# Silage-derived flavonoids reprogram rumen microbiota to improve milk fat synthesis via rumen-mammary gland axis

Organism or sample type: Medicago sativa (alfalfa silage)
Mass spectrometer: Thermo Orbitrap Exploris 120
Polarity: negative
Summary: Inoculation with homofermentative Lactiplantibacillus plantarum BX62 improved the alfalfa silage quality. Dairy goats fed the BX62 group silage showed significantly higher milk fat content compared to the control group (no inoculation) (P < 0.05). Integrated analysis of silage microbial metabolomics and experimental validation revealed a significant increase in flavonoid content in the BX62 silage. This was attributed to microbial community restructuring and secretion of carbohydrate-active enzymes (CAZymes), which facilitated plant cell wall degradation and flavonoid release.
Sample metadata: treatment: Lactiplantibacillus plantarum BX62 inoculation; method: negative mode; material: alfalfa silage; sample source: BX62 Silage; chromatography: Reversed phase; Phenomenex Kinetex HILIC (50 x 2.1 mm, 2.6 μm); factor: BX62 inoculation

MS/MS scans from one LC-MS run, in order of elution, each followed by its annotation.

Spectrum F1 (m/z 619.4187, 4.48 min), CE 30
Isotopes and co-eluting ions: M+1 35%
153.0186 (46, C7H5O4-), 171.1018 (99, C9H15O3-), 185.1174 (55, C10H17O3-), 211.1328 (69, C12H19O3-), 251.1646 (51, C15H23O3-), 289.1812 (36), 291.1955 (190, C18H27O3-), 307.1903 (37, C18H27O4-), 309.2054 (230, C18H29O4-), 310.2094 (36), 311.2221 (43, C18H31O4-), 327.2162 (156, C18H31O5-), 601.4120 (104), 619.4197 (999, C36H59O8- precursor)
Result: The ion is C36H59O8-.

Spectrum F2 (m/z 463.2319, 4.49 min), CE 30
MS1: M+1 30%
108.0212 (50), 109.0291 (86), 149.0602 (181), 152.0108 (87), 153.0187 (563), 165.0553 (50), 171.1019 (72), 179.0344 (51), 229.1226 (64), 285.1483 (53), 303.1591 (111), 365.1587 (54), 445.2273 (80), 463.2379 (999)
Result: Not annotated.

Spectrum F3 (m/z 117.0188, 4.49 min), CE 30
73.0292 (999, C3H5O2- loss of CO2), 74.0245 (55), 99.0085 (118, C4H3O3- loss of H2O), 99.9254 (256), 117.0188 (669, C4H5O4- precursor)
Result: C4H5O4-; most likely C4H6O4 as [M-H]-. No structure assigned.
Possible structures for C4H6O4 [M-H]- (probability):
  Succinic acid, O=C(O)CCC(=O)O: 38%
  none of these: 62%

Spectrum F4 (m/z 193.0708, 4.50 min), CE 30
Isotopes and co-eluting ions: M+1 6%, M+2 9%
59.0136 (294, C2H3O2-), 71.0136 (167, C3H3O2-), 73.0292 (407, C3H5O2-), 83.0136 (120, C4H3O2-), 85.0292 (369, C4H5O2-), 87.0084 (248, C3H3O3-), 97.0291 (177, C5H5O2- loss of C2H8O4), 99.0084 (262, C4H3O3- loss of C3H10O3), 101.0240 (588, C4H5O3- loss of C3H8O3), 125.0239 (179, C6H5O3- loss of CH8O3), 141.0188 (178, C6H5O4- loss of CH8O2), 155.0344 (110), 161.0449 (999, C6H9O5- loss of CH4O), 193.0708 (749, C7H13O6- precursor)
Result: Level 3: C7H14O6 | [M-H]- | Quebrachitol or isomer | COC1C(O)C(O)C(O)C(O)C1O

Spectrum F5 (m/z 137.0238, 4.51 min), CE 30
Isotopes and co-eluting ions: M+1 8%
93.0342 (999, C6H5O- loss of CO2), 94.0375 (35), 137.0238 (886, C7H5O3- precursor)
Result: C7H5O3-; most likely C7H6O3 as [M-H]-. No structure assigned.
Possible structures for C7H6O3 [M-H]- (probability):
  4-Hydroxybenzoic acid, O=C(O)c1ccc(O)cc1: 24%
  Salicylic acid, O=C(O)c1ccccc1O: 15%
  3-oxocyclohexa-1,4-diene-1-carboxylic acid, O=C1C=CCC(C(=O)O)=C1: 3%
  none of these: 58%

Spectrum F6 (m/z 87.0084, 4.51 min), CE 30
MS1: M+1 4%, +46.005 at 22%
41.0031 (27, C2HO- loss of CH2O2), 41.9984 (7), 43.0188 (72, C2H3O- loss of CO2), 44.0140 (6), 59.0136 (11, C2H3O2- loss of CO), 87.0085 (999, C3H3O3- precursor)
Result: The ion is C3H3O3-.

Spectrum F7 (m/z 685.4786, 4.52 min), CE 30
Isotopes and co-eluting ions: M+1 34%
110.9849 (46, CH4O4P-), 167.0109 (39), 255.2320 (372, C16H31O2-), 256.2353 (35), 279.2318 (999, C18H31O2-), 280.2351 (104), 281.2474 (53, C18H33O2-), 423.2502 (45, C20H40O7P-), 449.2662 (34), 685.4810 (178, C38H70O8P- precursor)
Result: C38H70O8P-; most likely C38H71O8P as [M-H]-. No structure assigned. Likely class: Glycerophospholipids.
Possible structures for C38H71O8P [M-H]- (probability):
  CCCCCC=CCC=CCCCCCCCC(=O)OCC(COP(=O)(O)OC)OC(=O)CCCCCCCCCCCCCCC (in silico): 13%
  CCCCCCC=CCCCCCCCC(=O)OCC(COP(=O)(O)OC)OC(=O)CCCCCCCC=CCCCCCCCC: 11%
  CCCCCCCC=CCCCCCCCC(=O)OCC(COP(=O)(O)OC)OC(=O)CCCCCCCC=CCCCCCCC: 4%
  none of these: 72%

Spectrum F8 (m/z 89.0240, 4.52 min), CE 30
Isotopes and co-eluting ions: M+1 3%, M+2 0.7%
41.0031 (20, C2HO- loss of CH4O2), 43.0188 (179, C2H3O- loss of CH2O2), 60.9928 (8, CHO3- loss of C2H4), 71.0136 (8, C3H3O2- loss of H2O), 87.0086 (8), 89.0241 (999, C3H5O3- precursor)
Result: The ion is C3H5O3-. Possibly formed in the source.

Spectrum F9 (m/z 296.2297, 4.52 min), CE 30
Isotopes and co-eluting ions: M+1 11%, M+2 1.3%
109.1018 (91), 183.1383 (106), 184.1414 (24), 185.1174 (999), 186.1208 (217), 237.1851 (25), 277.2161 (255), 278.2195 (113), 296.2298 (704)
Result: No annotation.

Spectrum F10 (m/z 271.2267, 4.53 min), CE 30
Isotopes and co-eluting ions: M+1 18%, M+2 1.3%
115.0760 (25, C6H11O2-), 125.0968 (12, C8H13O-), 130.0867 (10), 173.1178 (10), 211.1335 (10), 225.2215 (243, C15H29O- loss of CH2O2), 226.2247 (26), 253.2160 (16, C16H29O2- loss of H2O), 271.2266 (999, C16H31O3- precursor)
Result: The ion is C16H31O3-. Likely class: Fatty Acyls.

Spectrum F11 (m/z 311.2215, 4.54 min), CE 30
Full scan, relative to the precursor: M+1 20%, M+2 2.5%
57.0343 (10, C3H5O-), 113.0967 (13, C7H13O-), 123.1175 (9, C9H15-), 139.1121 (9, C9H15O-), 141.0916 (13, C8H13O2-), 155.1069 (10, C9H15O2-), 171.1019 (17, C9H15O3-), 185.1175 (30, C10H17O3-), 201.1123 (10, C10H17O4-), 211.1331 (16, C12H19O3-), 265.2162 (21, C17H29O2- loss of CH2O2), 292.1989 (10), 293.2108 (48, C18H29O3- loss of H2O), 311.2210 (999, C18H31O4- precursor)
Result: The ion is C18H31O4-.

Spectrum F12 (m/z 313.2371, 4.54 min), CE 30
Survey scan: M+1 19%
59.0137 (11, C2H3O2-), 71.0500 (9, C4H7O-), 75.0085 (8, C2H3O3-), 171.1024 (6, C9H15O3-), 183.1377 (7, C11H19O2-), 185.1177 (9, C10H17O3-), 195.1746 (27, C13H23O-), 201.1125 (6, C10H17O4-), 209.1904 (7, C14H25O-), 249.2216 (14, C17H29O- loss of CH2O2 + H2O), 267.2317 (43, C17H31O2- loss of CH2O2), 268.2336 (5), 295.2264 (15, C18H31O3- loss of H2O), 313.2368 (999, C18H33O4- precursor)
Result: The ion is C18H33O4-. Likely class: Fatty Acyls.

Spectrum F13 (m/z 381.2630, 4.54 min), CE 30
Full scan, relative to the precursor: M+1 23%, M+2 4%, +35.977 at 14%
61.9881 (86), 96.9597 (36), 199.1333 (44, C11H19O3-), 277.1797 (411, C17H25O3-), 278.1833 (48), 279.1953 (253, C17H27O3-), 280.1985 (28), 295.1901 (999, C17H27O4- loss of C5H10O), 296.1936 (112), 335.3310 (34), 345.2419 (34), 363.2524 (207, C22H35O4- loss of H2O), 364.2558 (28), 381.2623 (86, C22H37O5- precursor)
Result: The ion is C22H37O5-. Likely class: Fatty Acyls.

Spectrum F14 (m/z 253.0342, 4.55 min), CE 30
59.0136 (999, C2H3O2-), 87.0084 (419, C3H3O3-), 103.0033 (439, C3H3O4-), 121.0290 (645, C7H5O2-), 122.0319 (28), 130.9981 (227, C4H3O5-), 193.0710 (22)
Result: The ion is C11H9O7-. Likely class: Benzene and substituted derivatives.

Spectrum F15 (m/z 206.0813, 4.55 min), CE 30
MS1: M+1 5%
58.0296 (352, C2H4NO-), 70.0296 (165, C3H4NO-), 91.0550 (323, C7H7-), 103.0550 (22), 147.0446 (274, C9H7O2- loss of C2H5NO), 164.0710 (999, C9H10NO2- loss of C2H2O), 164.8947 (51), 165.0744 (59), 206.0813 (520, C11H12NO3- precursor)
Result: Putatively N-acetylphenylalanine (C11H13NO3, [M-H]-): CC(=O)NC(Cc1ccccc1)C(=O)O. Class: Organic acids and derivatives > Carboxylic acids and derivatives.

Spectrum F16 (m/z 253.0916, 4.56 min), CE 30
59.0136 (999, C2H3O2-), 87.0084 (406, C3H3O3-), 103.0033 (414, C3H3O4-), 121.0290 (639, C7H5O2-), 122.0328 (32), 130.9981 (195, C4H3O5-), 193.0713 (21)
Result: The ion is C9H17O8-.
Possible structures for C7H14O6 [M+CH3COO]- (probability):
  Quebrachitol, COC1C(O)C(O)C(O)C(O)C1O: 10%
  Methyl beta-galactoside, COC1OC(CO)C(O)C(O)C1O: 4%
  none of these: 86%

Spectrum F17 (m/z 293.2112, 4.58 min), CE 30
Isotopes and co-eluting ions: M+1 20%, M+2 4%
57.0343 (10, C3H5O-), 59.0135 (14, C2H3O2-), 113.0968 (67, C7H13O-), 139.1121 (8, C9H15O-), 167.1070 (16, C10H15O2-), 171.1014 (7, C9H15O3-), 179.1071 (15, C11H15O2-), 195.1380 (18, C12H19O2- loss of C6H10O), 199.1334 (8, C11H19O3- loss of C7H10), 235.1693 (60, C15H23O2- loss of C3H6O), 249.2213 (18, C17H29O- loss of CO2), 275.2003 (75, C18H27O2- loss of H2O), 276.2045 (9), 293.2108 (999, C18H29O3- precursor)
Result: The ion is C18H29O3-.

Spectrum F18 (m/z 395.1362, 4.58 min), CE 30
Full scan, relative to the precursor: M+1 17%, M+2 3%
96.9597 (510, HO4S-), 256.9962 (274, C6H9O9S-), 257.9987 (12), 395.1363 (999, C16H27O9S- precursor)
Result: C16H27O9S-; most likely C16H28O9S as [M-H]-. No structure assigned.
Possible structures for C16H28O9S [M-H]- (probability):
  C=CC(C)(CCC=C(C)C)OC1OC(CO)C(O)C(OS(=O)(=O)O)C1O (in silico): 7%
  C=CC(C)(CCC=C(C)C)OC1OC(COS(=O)(=O)O)C(O)C(O)C1O (in silico): 6%
  C=CC(C)(CCC=C(C)C)OC1OC(CO)C(OS(=O)(=O)O)C(O)C1O (in silico): 4%
  none of these: 83%

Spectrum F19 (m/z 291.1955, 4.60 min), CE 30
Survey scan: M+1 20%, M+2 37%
59.0136 (38, C2H3O2-), 71.0500 (62, C4H7O-), 97.0659 (20, C6H9O-), 111.0810 (15, C7H11O-), 121.1021 (30, C9H13-), 125.0975 (22, C8H13O-), 185.1171 (32, C10H17O3-), 195.1387 (16, C12H19O2- loss of C6H8O), 207.1385 (18, C13H19O2- loss of C5H8O), 235.1689 (25, C15H23O2- loss of C3H4O), 247.2047 (38, C17H27O- loss of CO2), 263.2012 (33, C17H27O2- loss of CO), 273.1854 (55, C18H25O2- loss of H2O), 291.1955 (999, C18H27O3- precursor)
Result: The ion is C18H27O3-.

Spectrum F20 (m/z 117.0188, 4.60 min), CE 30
73.0292 (999, C3H5O2- loss of CO2), 74.0246 (43), 99.0084 (109, C4H3O3- loss of H2O), 99.9254 (250), 117.0188 (642, C4H5O4- precursor)
Result: C4H5O4-; most likely C4H6O4 as [M-H]-. No structure assigned.
Possible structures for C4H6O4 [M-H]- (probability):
  Succinic acid, O=C(O)CCC(=O)O: 38%
  none of these: 62%

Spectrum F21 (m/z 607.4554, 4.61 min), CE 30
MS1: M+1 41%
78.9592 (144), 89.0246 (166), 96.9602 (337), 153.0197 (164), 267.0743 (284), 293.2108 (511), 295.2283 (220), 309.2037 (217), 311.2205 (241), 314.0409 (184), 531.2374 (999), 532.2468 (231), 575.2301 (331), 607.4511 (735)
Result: No annotation.

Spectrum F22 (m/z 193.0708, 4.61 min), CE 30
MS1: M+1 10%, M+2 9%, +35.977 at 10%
59.0136 (296, C2H3O2-), 71.0136 (173, C3H3O2-), 73.0292 (418, C3H5O2-), 83.0135 (134, C4H3O2-), 85.0292 (355, C4H5O2-), 87.0085 (276, C3H3O3-), 97.0292 (175, C5H5O2- loss of C2H8O4), 99.0084 (278, C4H3O3- loss of C3H10O3), 101.0240 (635, C4H5O3- loss of C3H8O3), 113.0240 (112, C5H5O3- loss of C2H8O3), 125.0240 (173, C6H5O3- loss of CH8O3), 141.0188 (172, C6H5O4- loss of CH8O2), 161.0449 (999, C6H9O5- loss of CH4O), 193.0707 (747, C7H13O6- precursor)
Result: Formula C7H14O6, ion [M-H]-. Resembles Quebrachitol (COC1C(O)C(O)C(O)C(O)C1O) but not peak for peak; possibly an isomer.

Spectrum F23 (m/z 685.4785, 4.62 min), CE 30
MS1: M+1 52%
110.9849 (49, CH4O4P-), 167.0108 (35), 255.2320 (378, C16H31O2-), 256.2352 (36), 279.2318 (999, C18H31O2-), 280.2352 (107), 281.2474 (62, C18H33O2-), 423.2498 (40, C20H40O7P-), 449.2655 (35), 685.4802 (178, C38H70O8P- precursor)
Result: C38H70O8P-; most likely C38H71O8P as [M-H]-. No structure assigned.
Possible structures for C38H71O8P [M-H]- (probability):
  CCCCCC=CCC=CCCCCCCCC(=O)OCC(COP(=O)(O)OC)OC(=O)CCCCCCCCCCCCCCC (in silico): 13%
  CCCCCCC=CCCCCCCCC(=O)OCC(COP(=O)(O)OC)OC(=O)CCCCCCCC=CCCCCCCCC: 11%
  CCCCCCCC=CCCCCCCCC(=O)OCC(COP(=O)(O)OC)OC(=O)CCCCCCCC=CCCCCCCC: 4%
  none of these: 72%

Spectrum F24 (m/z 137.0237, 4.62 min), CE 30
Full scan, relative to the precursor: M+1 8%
93.0342 (999, C6H5O- loss of CO2), 94.0376 (36), 137.0239 (863, C7H5O3- precursor)
Result: C7H5O3-; most likely C7H6O3 as [M-H]-. No structure assigned.
Possible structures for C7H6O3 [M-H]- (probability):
  4-Hydroxybenzoic acid, O=C(O)c1ccc(O)cc1: 24%
  Salicylic acid, O=C(O)c1ccccc1O: 15%
  3-oxocyclohexa-1,4-diene-1-carboxylic acid, O=C1C=CCC(C(=O)O)=C1: 3%
  none of these: 58%

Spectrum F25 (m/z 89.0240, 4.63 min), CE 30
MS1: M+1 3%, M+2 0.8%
41.0032 (20, C2HO- loss of CH4O2), 43.0188 (176, C2H3O- loss of CH2O2), 60.9929 (10, CHO3- loss of C2H4), 71.0137 (10, C3H3O2- loss of H2O), 87.0086 (7), 89.0241 (999, C3H5O3- precursor)
Result: The ion is C3H5O3-.

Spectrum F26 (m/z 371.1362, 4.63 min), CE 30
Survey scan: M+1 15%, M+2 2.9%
79.9571 (10), 80.9649 (8, HO3S-), 96.9597 (140, HO4S-), 98.9557 (5), 241.0021 (8, C6H9O8S-), 275.1999 (5), 293.2113 (8), 357.0127 (13), 371.1362 (999, C14H27O9S- precursor)
Result: C14H27O9S-; most likely C14H28O9S as [M-H]-. No structure assigned.

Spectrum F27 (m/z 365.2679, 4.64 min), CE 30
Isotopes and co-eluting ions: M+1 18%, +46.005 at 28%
87.0085 (34), 88.0400 (21), 347.2574 (999, C22H35O3- loss of H2O), 348.2610 (149), 365.2696 (278, C22H37O4- precursor)
Result: C22H37O4-; most likely C22H38O4 as [M-H]-. No structure assigned. Likely class: Fatty Acyls.

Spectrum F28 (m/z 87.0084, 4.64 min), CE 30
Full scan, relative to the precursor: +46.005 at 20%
41.0032 (28, C2HO- loss of CH2O2), 41.9984 (9), 43.0188 (71, C2H3O- loss of CO2), 44.0140 (9), 59.0134 (7, C2H3O2- loss of CO), 87.0085 (999, C3H3O3- precursor)
Result: The ion is C3H3O3-.

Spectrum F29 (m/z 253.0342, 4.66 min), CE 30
59.0136 (999, C2H3O2-), 87.0084 (411, C3H3O3-), 96.9598 (21), 103.0033 (459, C3H3O4-), 121.0291 (618, C7H5O2-), 122.0324 (29), 130.9980 (235, C4H3O5-), 161.0456 (20), 193.0706 (50), 209.1547 (21)
Result: The ion is C11H9O7-. Likely class: Benzene and substituted derivatives.

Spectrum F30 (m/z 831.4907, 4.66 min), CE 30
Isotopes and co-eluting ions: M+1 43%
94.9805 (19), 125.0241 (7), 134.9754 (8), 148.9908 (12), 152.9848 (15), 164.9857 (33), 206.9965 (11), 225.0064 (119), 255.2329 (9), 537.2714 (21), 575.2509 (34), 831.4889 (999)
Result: No annotation.

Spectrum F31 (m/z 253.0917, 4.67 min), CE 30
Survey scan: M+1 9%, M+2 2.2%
59.0136 (999, C2H3O2-), 87.0085 (394, C3H3O3-), 103.0033 (398, C3H3O4-), 121.0291 (657, C7H5O2-), 122.0327 (32), 130.9981 (171, C4H3O5-), 193.0714 (31)
Result: The ion is C9H17O8-.
Possible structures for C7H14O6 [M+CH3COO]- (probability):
  Quebrachitol, COC1C(O)C(O)C(O)C(O)C1O: 10%
  Methyl beta-galactoside, COC1OC(CO)C(O)C(O)C1O: 4%
  none of these: 86%

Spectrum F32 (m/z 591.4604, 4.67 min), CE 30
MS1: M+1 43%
113.0248 (119, C5H5O3-), 152.9953 (158), 185.1179 (123, C10H17O3-), 271.2271 (665, C16H31O3-), 279.2320 (192, C18H31O2-), 284.0315 (213), 285.0389 (256), 293.2112 (290, C18H29O3-), 295.2271 (670, C18H31O3-), 297.2422 (947, C18H33O3-), 298.0475 (149), 314.0428 (172), 515.2411 (389), 591.4576 (999, C36H63O6- precursor)
Result: Tentative composition C36H63O6-.

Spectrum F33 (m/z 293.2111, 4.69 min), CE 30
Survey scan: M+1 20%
113.0966 (12, C7H13O-), 121.1019 (41, C9H13-), 125.0969 (11, C8H13O-), 149.0968 (6, C10H13O-), 171.1020 (106, C9H15O3-), 183.1385 (8, C11H19O2-), 185.1177 (35, C10H17O3-), 195.1377 (9, C12H19O2- loss of C6H10O), 197.1172 (8, C11H17O3- loss of C7H12), 235.1696 (31, C15H23O2- loss of C3H6O), 249.2209 (13, C17H29O- loss of CO2), 275.2005 (98, C18H27O2- loss of H2O), 276.2033 (10), 293.2110 (999, C18H29O3- precursor)
Result: The ion is C18H29O3-. Likely class: Fatty Acyls. Possibly an in-source product of F32.
